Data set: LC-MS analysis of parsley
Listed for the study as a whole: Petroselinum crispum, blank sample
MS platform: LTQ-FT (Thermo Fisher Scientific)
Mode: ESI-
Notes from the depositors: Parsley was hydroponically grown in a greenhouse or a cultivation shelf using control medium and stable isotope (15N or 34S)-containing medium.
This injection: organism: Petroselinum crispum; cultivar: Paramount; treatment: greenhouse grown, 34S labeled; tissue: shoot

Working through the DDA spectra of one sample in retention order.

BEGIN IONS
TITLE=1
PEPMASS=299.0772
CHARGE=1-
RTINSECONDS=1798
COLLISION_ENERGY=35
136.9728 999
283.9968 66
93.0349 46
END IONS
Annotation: C13H15O8- fits the precursor and fragments; [M-H]- of C13H16O8. Structure not assigned.
Annotated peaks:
136.9728 C2HO7-
93.0349 C6H5O-

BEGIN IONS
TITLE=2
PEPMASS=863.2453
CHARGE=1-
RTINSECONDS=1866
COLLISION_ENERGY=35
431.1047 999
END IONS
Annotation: Ion C36H47O24-, likely [2M-H]- of C18H24O12; structure open. This ion alone may not settle the call.
Annotated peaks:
431.1047 C14H23O15-

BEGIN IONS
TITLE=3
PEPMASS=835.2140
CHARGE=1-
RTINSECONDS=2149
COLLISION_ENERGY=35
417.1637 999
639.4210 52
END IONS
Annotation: Ion C34H43O24-, likely [2M-H]- of C17H22O12; structure open. Class: Organooxygen compounds. This ion alone may not settle the call.
Annotated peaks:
417.1637 C33H21-

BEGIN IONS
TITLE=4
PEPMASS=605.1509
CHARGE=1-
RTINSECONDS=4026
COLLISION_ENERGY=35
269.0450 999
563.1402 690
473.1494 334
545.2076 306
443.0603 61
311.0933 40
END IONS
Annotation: Ion C28H29O15-, likely [M-H]- of C28H30O15; structure open.
Annotated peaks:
563.1402 C26H27O14- (loss of C2H2O)
443.0603 C21H15O11-
311.0933 C18H15O5-
269.0450 C15H9O5-

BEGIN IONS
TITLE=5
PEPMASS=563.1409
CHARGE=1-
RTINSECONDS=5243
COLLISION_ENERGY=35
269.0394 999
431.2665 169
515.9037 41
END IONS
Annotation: Ion C26H27O14-, likely [M-H]- of C26H28O14; structure open.
Candidates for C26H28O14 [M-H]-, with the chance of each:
Apiin, O=c1cc(-c2ccc(O)cc2)oc2cc(OC3OC(CO)C(O)C(O)C3OC3OCC(O)(CO)C3O)cc(O)c12: 20%
none of these: 80%

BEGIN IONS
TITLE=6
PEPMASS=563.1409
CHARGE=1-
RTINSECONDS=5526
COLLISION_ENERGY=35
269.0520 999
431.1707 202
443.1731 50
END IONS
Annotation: Ion C26H27O14-, likely [M-H]- of C26H28O14; structure open.
Candidates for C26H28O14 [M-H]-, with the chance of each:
Apiin, O=c1cc(-c2ccc(O)cc2)oc2cc(OC3OC(CO)C(O)C(O)C3OC3OCC(O)(CO)C3O)cc(O)c12: 29%
O=c1cc(-c2ccc(O)cc2)oc2cc(OC3OC(CO)C(OC4OCC(O)(CO)C4O)C(O)C3O)cc(O)c12: 5%
O=c1cc(-c2ccc(OC3OC(CO)C(OC4OC(CO)C(O)C4O)C(O)C3O)cc2)oc2cc(O)cc(O)c12: 4%
lucidin 3-O-beta-primveroside, O=C1c2ccccc2C(=O)c2c1cc(OC1OC(COC3OCC(O)C(O)C3O)C(O)C(O)C1O)c(CO)c2O: 3%
O=c1cc(-c2ccc(O)cc2)oc2cc(OC3OC(CO)C(O)C(O)C3OC3OCC(O)C(O)C3O)cc(O)c12: 3%
none of these: 56%
Annotated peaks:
431.1707 C23H27O8-
269.0520 C8H13O10-

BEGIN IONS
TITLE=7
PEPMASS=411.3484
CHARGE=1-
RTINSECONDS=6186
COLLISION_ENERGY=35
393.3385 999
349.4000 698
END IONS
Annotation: Composition C25H47O4-; not identified further. Class: Fatty Acyls.
Annotated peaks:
393.3385 C25H45O3- (loss of H2O)
